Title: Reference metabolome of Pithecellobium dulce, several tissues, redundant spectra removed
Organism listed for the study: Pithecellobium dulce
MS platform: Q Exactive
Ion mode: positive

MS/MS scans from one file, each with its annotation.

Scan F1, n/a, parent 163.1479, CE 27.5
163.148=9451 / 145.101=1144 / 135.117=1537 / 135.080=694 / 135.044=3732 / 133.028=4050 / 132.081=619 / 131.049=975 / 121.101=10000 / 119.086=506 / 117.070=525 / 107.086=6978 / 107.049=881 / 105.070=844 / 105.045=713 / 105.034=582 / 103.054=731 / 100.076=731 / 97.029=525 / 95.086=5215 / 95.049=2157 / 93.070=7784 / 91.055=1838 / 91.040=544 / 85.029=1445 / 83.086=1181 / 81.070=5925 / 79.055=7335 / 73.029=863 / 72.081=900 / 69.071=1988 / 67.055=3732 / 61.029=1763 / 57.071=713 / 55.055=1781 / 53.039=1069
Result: The ion is C12H19+. Confidence 1.00.
Annotated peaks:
163.148 = precursor
135.117 = C10H15+ (C2H4 lost)
121.101 = C9H13+ (C3H6 lost)
119.086 = C9H11+ (C3H8 lost)
107.086 = C8H11+ (C4H8 lost)
105.070 = C8H9+ (C4H10 lost)
95.086 = C7H11+ (C5H8 lost)
93.070 = C7H9+ (C5H10 lost)
91.055 = C7H7+ (C5H12 lost)
83.086 = C6H11+ (C6H8 lost)
81.070 = C6H9+ (C6H10 lost)
79.055 = C6H7+ (C6H12 lost)
69.071 = C5H9+ (C7H10 lost)
67.055 = C5H7+ (C7H12 lost)
57.071 = C4H9+
55.055 = C4H7+
53.039 = C4H5+

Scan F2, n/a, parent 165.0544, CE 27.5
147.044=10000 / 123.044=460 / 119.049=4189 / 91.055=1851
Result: [M+H]+ of p-coumaric acid (C9H8O3); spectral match. O=C(O)C=Cc1ccc(O)cc1 Could also be 3-hydroxycinnamic acid (O=C(O)C=Cc1cccc(O)c1). (Phenylpropanoids and polyketides / Cinnamic acids and derivatives).
Annotated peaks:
147.044 = C9H7O2+ (H2O lost)
123.044 = C7H7O2+ (C2H2O lost)
119.049 = C8H7O+ (CH2O2 lost)
91.055 = C7H7+ (C2H2O3 lost)

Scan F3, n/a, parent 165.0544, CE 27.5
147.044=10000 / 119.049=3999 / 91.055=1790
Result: p-coumaric acid, C9H8O3, [M+H]+, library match (level 2). SMILES c1cc(C=CC(=O)O)ccc1O Ambiguous: 3-hydroxycinnamic acid (O=C(O)C=Cc1cccc(O)c1) fits too.
Annotated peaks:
147.044 = C9H7O2+ (H2O lost)
119.049 = C8H7O+ (CH2O2 lost)
91.055 = C7H7+ (C2H2O3 lost)

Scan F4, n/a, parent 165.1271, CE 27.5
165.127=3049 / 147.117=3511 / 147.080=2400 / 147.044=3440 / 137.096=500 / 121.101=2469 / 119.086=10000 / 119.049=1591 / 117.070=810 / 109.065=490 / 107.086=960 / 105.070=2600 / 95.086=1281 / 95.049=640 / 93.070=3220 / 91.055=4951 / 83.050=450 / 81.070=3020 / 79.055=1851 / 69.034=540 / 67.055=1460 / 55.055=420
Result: The ion is C11H17O+. Confidence 1.00.
Annotated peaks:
165.127 = precursor
147.117 = C11H15+ (H2O lost)
137.096 = C9H13O+ (C2H4 lost)
121.101 = C9H13+ (C2H4O lost)
119.086 = C9H11+ (C2H6O lost)
117.070 = C9H9+ (C2H8O lost)
109.065 = C7H9O+ (C4H8 lost)
107.086 = C8H11+ (C3H6O lost)
105.070 = C8H9+ (C3H8O lost)
95.086 = C7H11+ (C4H6O lost)
95.049 = C6H7O+ (C5H10 lost)
93.070 = C7H9+ (C4H8O lost)
91.055 = C7H7+ (C4H10O lost)
83.050 = C5H7O+ (C6H10 lost)
81.070 = C6H9+ (C5H8O lost)
79.055 = C6H7+ (C5H10O lost)
69.034 = C4H5O+ (C7H12 lost)
67.055 = C5H7+ (C6H10O lost)
55.055 = C4H7+

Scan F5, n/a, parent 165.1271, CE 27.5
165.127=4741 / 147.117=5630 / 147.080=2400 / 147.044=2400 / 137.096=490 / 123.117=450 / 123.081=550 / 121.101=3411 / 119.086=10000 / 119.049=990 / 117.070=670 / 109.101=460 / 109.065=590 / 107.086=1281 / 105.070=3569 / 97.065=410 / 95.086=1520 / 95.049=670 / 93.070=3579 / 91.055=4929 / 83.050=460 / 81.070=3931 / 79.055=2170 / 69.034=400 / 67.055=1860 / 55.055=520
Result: The ion is C11H17O+. Confidence 1.00.
Annotated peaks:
165.127 = precursor
147.117 = C11H15+ (H2O lost)
137.096 = C9H13O+ (C2H4 lost)
123.117 = C9H15+ (C2H2O lost)
123.081 = C8H11O+ (C3H6 lost)
121.101 = C9H13+ (C2H4O lost)
119.086 = C9H11+ (C2H6O lost)
117.070 = C9H9+ (C2H8O lost)
109.101 = C8H13+ (C3H4O lost)
109.065 = C7H9O+ (C4H8 lost)
107.086 = C8H11+ (C3H6O lost)
105.070 = C8H9+ (C3H8O lost)
97.065 = C6H9O+ (C5H8 lost)
95.086 = C7H11+ (C4H6O lost)
95.049 = C6H7O+ (C5H10 lost)
93.070 = C7H9+ (C4H8O lost)
91.055 = C7H7+ (C4H10O lost)
83.050 = C5H7O+ (C6H10 lost)
81.070 = C6H9+ (C5H8O lost)
79.055 = C6H7+ (C5H10O lost)
69.034 = C4H5O+ (C7H12 lost)
67.055 = C5H7+ (C6H10O lost)
55.055 = C4H7+

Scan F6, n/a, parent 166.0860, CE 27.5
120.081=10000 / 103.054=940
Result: C9H11NO2, seen as [M+H]+. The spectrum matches Phenylalanine, NC(Cc1ccccc1)C(=O)O (MSI level 2).
Annotated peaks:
120.081 = C8H10N+ (CH2O2 lost)
103.054 = C8H7+ (CH5NO2 lost)

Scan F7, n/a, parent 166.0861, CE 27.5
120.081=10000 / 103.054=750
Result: [M+H]+, C9H11NO2, NC(Cc1ccccc1)C(=O)O, Phenylalanine [level 2]. Belongs to Carboxylic acids and derivatives.
Annotated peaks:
120.081 = C8H10N+ (CH2O2 lost)
103.054 = C8H7+ (CH5NO2 lost)

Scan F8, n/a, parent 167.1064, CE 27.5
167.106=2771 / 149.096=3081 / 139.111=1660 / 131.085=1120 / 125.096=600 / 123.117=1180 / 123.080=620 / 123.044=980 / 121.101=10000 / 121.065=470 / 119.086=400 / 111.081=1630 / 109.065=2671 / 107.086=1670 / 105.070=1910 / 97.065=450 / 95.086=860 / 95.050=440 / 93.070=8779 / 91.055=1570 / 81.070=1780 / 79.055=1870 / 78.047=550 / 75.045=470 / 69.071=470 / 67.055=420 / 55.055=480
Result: C10H15O2+; most likely C10H14O2 as [M+H]+. No structure assigned. Confidence 0.95.
Ranked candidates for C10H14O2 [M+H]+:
Nepetalactone, CC1=COC(=O)C2C(C)CCC12 (8%)
3-propan-2-ylidene-5-prop-1-en-2-yloxolan-2-one, C=C(C)C1CC(=C(C)C)C(=O)O1 (8%)
Mintlactone, CC1=C2CCC(C)CC2OC1=O (4%)
2,4-dimethyl-3-(2-methylprop-1-enyl)-2H-furan-5-one, CC(C)=CC1=C(C)C(=O)OC1C (4%)
something else (76%)
Annotated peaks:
167.106 = precursor
149.096 = C10H13O+ (H2O lost)
139.111 = C9H15O+ (CO lost)
131.085 = C10H11+ (2 H2O lost)
125.096 = C8H13O+ (C2H2O lost)
123.117 = C9H15+ (CO2 lost)
123.080 = C8H11O+ (C2H4O lost)
123.044 = C7H7O2+ (C3H8 lost)
121.101 = C9H13+ (CH2O2 lost)
121.065 = C8H9O+ (C2H6O lost)
119.086 = C9H11+ (CH4O2 lost)
111.081 = C7H11O+ (C3H4O lost)
109.065 = C7H9O+ (C3H6O lost)
107.086 = C8H11+ (C2H4O2 lost)
105.070 = C8H9+ (C2H6O2 lost)
97.065 = C6H9O+ (C4H6O lost)
95.086 = C7H11+ (C3H4O2 lost)
95.050 = C6H7O+ (C4H8O lost)
93.070 = C7H9+ (C3H6O2 lost)
91.055 = C7H7+ (C3H8O2 lost)
81.070 = C6H9+ (C4H6O2 lost)
79.055 = C6H7+ (C4H8O2 lost)
75.045 = C3H7O2+ (C7H8 lost)
69.071 = C5H9+ (C5H6O2 lost)
67.055 = C5H7+
55.055 = C4H7+

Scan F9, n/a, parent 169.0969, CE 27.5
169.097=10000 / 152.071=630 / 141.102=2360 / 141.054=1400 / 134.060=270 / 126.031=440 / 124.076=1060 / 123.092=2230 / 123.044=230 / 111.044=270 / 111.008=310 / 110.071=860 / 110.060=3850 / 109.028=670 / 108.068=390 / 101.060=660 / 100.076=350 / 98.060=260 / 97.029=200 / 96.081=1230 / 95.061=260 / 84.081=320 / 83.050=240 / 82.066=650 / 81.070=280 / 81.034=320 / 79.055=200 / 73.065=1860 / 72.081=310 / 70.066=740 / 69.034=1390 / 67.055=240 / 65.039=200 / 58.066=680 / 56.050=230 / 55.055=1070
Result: The ion is C8H13N2O2+. Confidence 0.96.
Annotated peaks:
169.097 = precursor
152.071 = C8H10NO2+ (NH3 lost)
141.102 = C7H13N2O+ (CO lost)
134.060 = C8H8NO+ (H2O + NH3 lost)
124.076 = C7H10NO+ (CH3NO lost)
123.092 = C7H11N2+ (CH2O2 lost)
123.044 = C7H7O2+ (CH6N2 lost)
111.044 = C6H7O2+ (C2H6N2 lost)
110.060 = C6H8NO+ (C2H5NO lost)
109.028 = C6H5O2+ (C2H8N2 lost)
108.068 = C6H8N2+•
101.060 = C5H9O2+ (C3H4N2 lost)
100.076 = C5H10NO+ (C3H3NO lost)
98.060 = C5H8NO+ (C3H5NO lost)
97.029 = C5H5O2+ (C3H8N2 lost)
96.081 = C6H10N+ (C2H3NO2 lost)
95.061 = C5H7N2+ (C3H6O2 lost)
84.081 = C5H10N+ (C3H3NO2 lost)
83.050 = C5H7O+ (C3H6N2O lost)
82.066 = C5H8N+ (C3H5NO2 lost)
81.070 = C6H9+ (C2H4N2O2 lost)
81.034 = C5H5O+ (C3H8N2O lost)
79.055 = C6H7+ (C2H6N2O2 lost)
73.065 = C4H9O+ (C4H4N2O lost)
72.081 = C4H10N+ (C4H3NO2 lost)
70.066 = C4H8N+ (C4H5NO2 lost)
69.034 = C4H5O+
67.055 = C5H7+
65.039 = C5H5+
58.066 = C3H8N+
56.050 = C3H6N+
55.055 = C4H7+

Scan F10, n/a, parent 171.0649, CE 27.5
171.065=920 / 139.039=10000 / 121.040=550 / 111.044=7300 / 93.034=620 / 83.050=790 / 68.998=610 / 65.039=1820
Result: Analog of 2,6-Dimethoxy-4-methylphenol (COc1cc(C)cc(OC)c1O); mass difference +1.9793, +O -CH2. So [M+H]+ of C8H10O4. The scaffold is a hypothesis.
Annotated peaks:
171.065 = precursor
139.039 = C7H7O3+ (CH4O lost)
111.044 = C6H7O2+ (C2H4O2 lost)
93.034 = C6H5O+ (C2H6O3 lost)
83.050 = C5H7O+ (C3H4O3 lost)
65.039 = C5H5+

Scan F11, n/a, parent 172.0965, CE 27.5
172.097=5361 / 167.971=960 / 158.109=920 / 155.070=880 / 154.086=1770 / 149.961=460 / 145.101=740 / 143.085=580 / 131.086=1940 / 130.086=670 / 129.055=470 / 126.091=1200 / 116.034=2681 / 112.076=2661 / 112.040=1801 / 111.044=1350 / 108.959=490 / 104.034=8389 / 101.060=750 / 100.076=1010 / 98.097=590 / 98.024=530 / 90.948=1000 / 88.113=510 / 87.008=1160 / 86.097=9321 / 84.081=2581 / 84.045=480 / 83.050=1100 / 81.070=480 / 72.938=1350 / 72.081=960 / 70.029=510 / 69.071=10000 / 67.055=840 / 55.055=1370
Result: C8H14NO3+; most likely C8H13NO3 as [M+H]+. No structure assigned. Confidence 0.78.
Annotated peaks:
172.097 = precursor
155.070 = C8H11O3+ (NH3 lost)
154.086 = C8H12NO2+ (H2O lost)
130.086 = C6H12NO2+ (C2H2O lost)
129.055 = C6H9O3+ (C2H5N lost)
126.091 = C7H12NO+ (CH2O2 lost)
116.034 = C4H6NO3+ (C4H8 lost)
112.076 = C6H10NO+ (C2H4O2 lost)
112.040 = C5H6NO2+ (C3H8O lost)
111.044 = C6H7O2+ (C2H7NO lost)
104.034 = C3H6NO3+ (C5H8 lost)
101.060 = C5H9O2+ (C3H5NO lost)
100.076 = C5H10NO+ (C3H4O2 lost)
98.097 = C6H12N+ (C2H2O3 lost)
98.024 = C4H4NO2+ (C4H10O lost)
88.113 = C5H14N+ (C3O3 lost)
87.008 = C3H3O3+ (C5H11N lost)
86.097 = C5H12N+ (C3H2O3 lost)
84.081 = C5H10N+ (C3H4O3 lost)
84.045 = C4H6NO+ (C4H8O2 lost)
83.050 = C5H7O+ (C3H7NO2 lost)
81.070 = C6H9+ (C2H5NO3 lost)
72.081 = C4H10N+
70.029 = C3H4NO+
69.071 = C5H9+
67.055 = C5H7+
55.055 = C4H7+

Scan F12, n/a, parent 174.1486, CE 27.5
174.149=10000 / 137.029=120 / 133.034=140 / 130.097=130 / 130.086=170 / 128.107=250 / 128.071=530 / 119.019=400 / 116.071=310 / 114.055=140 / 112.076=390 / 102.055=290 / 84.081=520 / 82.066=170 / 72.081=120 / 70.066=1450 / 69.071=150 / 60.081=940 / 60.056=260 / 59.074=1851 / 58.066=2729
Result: The ion is C9H20NO2+. Confidence 0.99.
Annotated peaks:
174.149 = precursor
130.086 = C6H12NO2+ (C3H8 lost)
128.107 = C7H14NO+ (C2H6O lost)
116.071 = C5H10NO2+ (C4H10 lost)
112.076 = C6H10NO+ (C3H10O lost)
102.055 = C4H8NO2+ (C5H12 lost)
84.081 = C5H10N+ (C4H10O2 lost)
82.066 = C5H8N+ (C4H12O2 lost)
72.081 = C4H10N+
70.066 = C4H8N+
69.071 = C5H9+
60.081 = C3H10N+
58.066 = C3H8N+
